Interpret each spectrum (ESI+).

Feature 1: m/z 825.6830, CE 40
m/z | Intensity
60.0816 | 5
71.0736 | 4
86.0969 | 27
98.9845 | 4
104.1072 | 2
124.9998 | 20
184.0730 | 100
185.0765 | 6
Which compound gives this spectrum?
Ion formula C48H94N2O6P+; adduct and structure open. Eluted at 791 s.
Peak formulas, by exact mass: 184.0730 C5H15NO4P+; 124.9998 C2H6O4P+; 86.0969 C5H12N+; 60.0816 C3H10N+

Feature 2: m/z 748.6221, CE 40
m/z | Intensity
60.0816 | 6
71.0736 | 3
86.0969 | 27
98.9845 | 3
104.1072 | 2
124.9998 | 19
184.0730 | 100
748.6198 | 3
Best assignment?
Lipid: PC O-34:0 (C42H86NO7P, [M+H]+). Eluted at 792 s.
Peak formulas, by exact mass: 748.6198 precursor; 184.0730 C5H15NO4P+; 124.9998 C2H6O4P+; 86.0969 C5H12N+; 60.0816 C3H10N+

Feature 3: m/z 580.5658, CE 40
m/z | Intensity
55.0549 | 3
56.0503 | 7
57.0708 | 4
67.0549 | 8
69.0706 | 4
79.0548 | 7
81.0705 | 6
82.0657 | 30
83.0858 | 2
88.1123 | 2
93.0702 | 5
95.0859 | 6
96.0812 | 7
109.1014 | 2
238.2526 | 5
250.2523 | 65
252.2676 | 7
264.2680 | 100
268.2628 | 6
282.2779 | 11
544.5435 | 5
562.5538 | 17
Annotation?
Lipid: Cer 37:1;O2 (C37H73NO3, [M+H]+). Only the total of carbons and double bonds is known. Eluted at 793 s.
Peak formulas, by exact mass: 268.2628 C17H34NO+; 264.2680 C18H34N+; 250.2523 C17H32N+; 238.2526 C16H32N+; 96.0812 C6H10N+; 95.0859 C7H11+; 93.0702 C7H9+; 82.0657 C5H8N+; 81.0705 C6H9+; 79.0548 C6H7+; 67.0549 C5H7+; 56.0503 C3H6N+

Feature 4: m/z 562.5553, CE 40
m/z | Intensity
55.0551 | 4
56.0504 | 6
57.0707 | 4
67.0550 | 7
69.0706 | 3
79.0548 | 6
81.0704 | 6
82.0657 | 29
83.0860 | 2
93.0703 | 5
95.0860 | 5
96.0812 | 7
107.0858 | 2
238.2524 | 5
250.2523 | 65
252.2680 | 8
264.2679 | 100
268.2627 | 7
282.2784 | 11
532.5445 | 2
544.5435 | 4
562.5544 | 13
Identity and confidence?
Ion formula C37H72NO2+; adduct and structure open. Class: Sphingolipids. Eluted at 793 s.
Peak formulas, by exact mass: 562.5544 precursor; 282.2784 C18H36NO+; 264.2679 C18H34N+; 252.2680 C17H34N+; 250.2523 C17H32N+; 238.2524 C16H32N+; 96.0812 C6H10N+; 95.0860 C7H11+; 93.0703 C7H9+; 82.0657 C5H8N+; 81.0704 C6H9+; 79.0548 C6H7+; 67.0550 C5H7+; 56.0504 C3H6N+; 55.0551 C4H7+

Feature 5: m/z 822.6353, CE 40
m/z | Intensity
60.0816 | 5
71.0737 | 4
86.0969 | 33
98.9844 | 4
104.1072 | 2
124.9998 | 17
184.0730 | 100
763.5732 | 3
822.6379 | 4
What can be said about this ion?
ether phosphatidylcholine; PC O-40:5; C48H88NO7P; [M+H]+. Eluted at 793 s.
Peak formulas, by exact mass: 822.6379 precursor; 184.0730 C5H15NO4P+; 124.9998 C2H6O4P+; 98.9844 H4O4P+; 86.0969 C5H12N+; 60.0816 C3H10N+

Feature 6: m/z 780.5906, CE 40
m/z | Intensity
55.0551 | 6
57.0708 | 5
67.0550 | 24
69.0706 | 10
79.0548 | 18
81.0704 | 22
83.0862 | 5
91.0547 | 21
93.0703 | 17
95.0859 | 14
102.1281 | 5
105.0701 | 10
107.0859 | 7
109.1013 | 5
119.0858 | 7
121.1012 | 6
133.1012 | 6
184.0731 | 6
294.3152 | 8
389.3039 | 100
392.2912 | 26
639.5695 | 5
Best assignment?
Ion formula C45H83NO7P+; adduct and structure open. Class: Glycerophospholipids. Eluted at 794 s.
Peak formulas, by exact mass: 639.5695 C43H75O3+ (loss of C2H8NO4P); 392.2912 C24H40O4+•; 389.3039 C25H41O3+; 294.3152 C20H40N+; 184.0731 C5H15NO4P+; 133.1012 C10H13+; 121.1012 C9H13+; 119.0858 C9H11+; 109.1013 C8H13+; 107.0859 C8H11+; 105.0701 C8H9+; 102.1281 C6H16N+; 95.0859 C7H11+; 93.0703 C7H9+; 91.0547 C7H7+; 83.0862 C6H11+; 81.0704 C6H9+; 79.0548 C6H7+; 69.0706 C5H9+; 67.0550 C5H7+; 57.0708 C4H9+; 55.0551 C4H7+

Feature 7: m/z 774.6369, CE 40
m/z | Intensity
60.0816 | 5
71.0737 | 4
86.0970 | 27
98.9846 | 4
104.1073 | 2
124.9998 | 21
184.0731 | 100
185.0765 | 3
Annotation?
Level 3: PC O-36:1 | C44H88NO7P | [M+H]+. Sum composition; the individual chains are not resolved. Eluted at 794 s.
Peak formulas, by exact mass: 184.0731 C5H15NO4P+; 124.9998 C2H6O4P+; 86.0970 C5H12N+; 60.0816 C3H10N+

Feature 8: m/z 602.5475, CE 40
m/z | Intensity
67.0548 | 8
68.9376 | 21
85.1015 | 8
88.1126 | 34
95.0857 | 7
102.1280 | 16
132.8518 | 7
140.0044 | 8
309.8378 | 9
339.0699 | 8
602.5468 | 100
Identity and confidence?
[M+Na]+ of Cer 37:1;O2, C37H73NO3. This ion alone may not settle the call. Eluted at 795 s.
Peak formulas, by exact mass: 602.5468 precursor; 102.1280 C6H16N+; 95.0857 C7H11+; 88.1126 C5H14N+; 85.1015 C6H13+; 67.0548 C5H7+

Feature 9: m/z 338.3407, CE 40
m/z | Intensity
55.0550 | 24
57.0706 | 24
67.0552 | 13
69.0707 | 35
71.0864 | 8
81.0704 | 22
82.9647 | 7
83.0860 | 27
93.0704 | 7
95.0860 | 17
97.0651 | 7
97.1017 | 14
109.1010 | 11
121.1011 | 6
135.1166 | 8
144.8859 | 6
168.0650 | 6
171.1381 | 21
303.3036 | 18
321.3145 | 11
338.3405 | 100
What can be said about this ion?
Ion formula C22H44NO+; adduct and structure open. Eluted at 796 s.
Peak formulas, by exact mass: 338.3405 precursor; 321.3145 C22H41O+ (loss of NH3); 135.1166 C10H15+; 121.1011 C9H13+; 109.1010 C8H13+; 97.1017 C7H13+; 97.0651 C6H9O+; 95.0860 C7H11+; 93.0704 C7H9+; 83.0860 C6H11+; 81.0704 C6H9+; 71.0864 C5H11+; 69.0707 C5H9+; 67.0552 C5H7+; 57.0706 C4H9+; 55.0550 C4H7+

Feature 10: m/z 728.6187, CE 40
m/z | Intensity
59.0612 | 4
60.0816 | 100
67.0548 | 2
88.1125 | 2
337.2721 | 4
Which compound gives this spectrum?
Not annotated. Eluted at 796 s.

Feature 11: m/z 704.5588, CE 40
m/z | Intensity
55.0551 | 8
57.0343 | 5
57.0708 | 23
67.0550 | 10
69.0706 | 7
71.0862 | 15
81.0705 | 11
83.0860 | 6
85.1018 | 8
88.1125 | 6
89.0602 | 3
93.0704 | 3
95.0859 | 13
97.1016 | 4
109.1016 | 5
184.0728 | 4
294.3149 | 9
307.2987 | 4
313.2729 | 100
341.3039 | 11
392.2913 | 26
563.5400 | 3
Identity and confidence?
[M+H]+ of PE O-34:1, C39H78NO7P. Eluted at 797 s.
Peak formulas, by exact mass: 392.2913 C20H43NO4P+; 313.2729 C19H37O3+; 294.3149 C20H40N+; 109.1016 C8H13+; 95.0859 C7H11+; 88.1125 C5H14N+; 85.1018 C6H13+; 83.0860 C6H11+; 81.0705 C6H9+; 71.0862 C5H11+; 69.0706 C5H9+; 67.0550 C5H7+; 57.0708 C4H9+; 57.0343 C3H5O+; 55.0551 C4H7+

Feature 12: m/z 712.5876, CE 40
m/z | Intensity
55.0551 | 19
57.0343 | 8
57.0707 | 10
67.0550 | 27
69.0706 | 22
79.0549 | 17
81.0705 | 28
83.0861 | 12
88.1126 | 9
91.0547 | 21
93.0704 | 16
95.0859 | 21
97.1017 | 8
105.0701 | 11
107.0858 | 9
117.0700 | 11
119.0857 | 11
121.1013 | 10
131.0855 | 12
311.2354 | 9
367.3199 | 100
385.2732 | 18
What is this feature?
diacylglycerol; DG 20:1_22:6; C45H74O5; [M+NH4]+. Double-bond positions are not determined. Eluted at 797 s.
Peak formulas, by exact mass: 385.2732 C25H37O3+; 367.3199 C23H43O3+; 131.0855 C10H11+; 121.1013 C9H13+; 119.0857 C9H11+; 117.0700 C9H9+; 107.0858 C8H11+; 105.0701 C8H9+; 97.1017 C7H13+; 95.0859 C7H11+; 93.0704 C7H9+; 91.0547 C7H7+; 88.1126 C5H14N+; 83.0861 C6H11+; 81.0705 C6H9+; 79.0549 C6H7+; 69.0706 C5H9+; 67.0550 C5H7+; 57.0707 C4H9+; 57.0343 C3H5O+; 55.0551 C4H7+

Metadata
Sample origin: Mus musculus
Mass spectrometer: Thermo Q Exactive Plus Orbitrap
Study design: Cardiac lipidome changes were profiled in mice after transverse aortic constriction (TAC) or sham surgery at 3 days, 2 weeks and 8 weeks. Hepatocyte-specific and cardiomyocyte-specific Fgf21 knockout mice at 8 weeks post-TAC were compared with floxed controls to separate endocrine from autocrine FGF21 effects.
Method: positive ion mode, reversed phase C18
Genotype: Fgf21 floxed control (wild type)
Material: heart
Treatment: sham surgery (control)
Time: 2 weeks post-surgery
Dataset: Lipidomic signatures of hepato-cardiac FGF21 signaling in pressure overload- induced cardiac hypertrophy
